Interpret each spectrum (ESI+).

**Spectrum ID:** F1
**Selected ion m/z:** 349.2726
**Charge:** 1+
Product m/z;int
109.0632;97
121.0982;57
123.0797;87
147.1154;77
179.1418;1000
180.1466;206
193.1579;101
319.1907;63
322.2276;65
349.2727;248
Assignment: Ion formula C22H37O3+; adduct and structure open. Elutes at 11.0 min.
Peak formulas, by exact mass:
123.0797 = C8H11O+
147.1154 = C11H15+
179.1418 = C12H19O+
193.1579 = C13H21O+
349.2727 = C22H37O3+ precursor

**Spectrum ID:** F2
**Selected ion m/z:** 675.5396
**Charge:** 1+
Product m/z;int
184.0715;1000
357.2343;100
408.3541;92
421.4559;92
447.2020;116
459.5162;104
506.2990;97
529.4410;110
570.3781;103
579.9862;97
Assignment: Level 3: SM 32:1;O2 | C37H75N2O6P | [M+H]+. Elutes at 11.9 min.
Peak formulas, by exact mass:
184.0715 = C5H15NO4P+

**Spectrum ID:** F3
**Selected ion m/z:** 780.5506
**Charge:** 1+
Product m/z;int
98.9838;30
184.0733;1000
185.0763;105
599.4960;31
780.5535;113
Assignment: PC 36:5, C44H78NO8P, [M+H]+; phosphatidylcholine by its class-specific fragments. Elutes at 12.7 min.
Peak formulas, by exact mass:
184.0733 = C5H15NO4P+
780.5535 = C44H79NO8P+ precursor

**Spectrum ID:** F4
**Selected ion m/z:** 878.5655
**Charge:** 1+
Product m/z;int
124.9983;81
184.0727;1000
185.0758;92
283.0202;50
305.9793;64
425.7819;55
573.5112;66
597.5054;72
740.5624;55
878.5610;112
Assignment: PC 44:12, C52H80NO8P, [M+H]+; phosphatidylcholine by its class-specific fragments. Elutes at 12.7 min.
Peak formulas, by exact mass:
184.0727 = C5H15NO4P+
878.5610 = C52H81NO8P+ precursor

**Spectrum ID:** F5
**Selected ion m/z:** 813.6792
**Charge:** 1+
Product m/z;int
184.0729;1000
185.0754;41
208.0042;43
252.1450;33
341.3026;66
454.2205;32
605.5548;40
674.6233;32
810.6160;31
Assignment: Fragments are those of a sphingomyelin. Mass fits SM 42:2;O2, C47H93N2O6P, as [M+H]+. Elutes at 12.9 min.
Peak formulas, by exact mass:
184.0729 = C5H15NO4P+
341.3026 = C21H41O3+

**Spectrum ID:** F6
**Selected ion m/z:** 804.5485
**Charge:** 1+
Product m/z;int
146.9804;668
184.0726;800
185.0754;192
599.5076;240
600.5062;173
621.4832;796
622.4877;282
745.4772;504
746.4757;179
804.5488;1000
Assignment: Ion formula C44H80NNaO8P+; adduct and structure open. Class: Glycerophospholipids. Elutes at 13.1 min.
Peak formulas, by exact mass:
146.9804 = C2H5NaO4P+
745.4772 = C41H71NaO8P+
746.4757 = C40H70NNaO8P+
804.5488 = C44H80NNaO8P+ precursor

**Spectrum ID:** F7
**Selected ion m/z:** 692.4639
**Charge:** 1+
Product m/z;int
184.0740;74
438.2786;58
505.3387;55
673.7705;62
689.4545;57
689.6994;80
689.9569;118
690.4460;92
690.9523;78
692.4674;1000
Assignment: Precursor ion composition C39H67NO7P+; no structure assigned. Elutes at 13.5 min.
Peak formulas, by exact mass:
184.0740 = C12H10NO+
692.4674 = C39H67NO7P+ precursor

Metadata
Source given for the study: Mus musculus
Instrument: maXis
Preparation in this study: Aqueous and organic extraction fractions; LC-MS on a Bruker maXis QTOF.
This injection: material: chow diet; extract: aqueous
Title: Mouse dataset
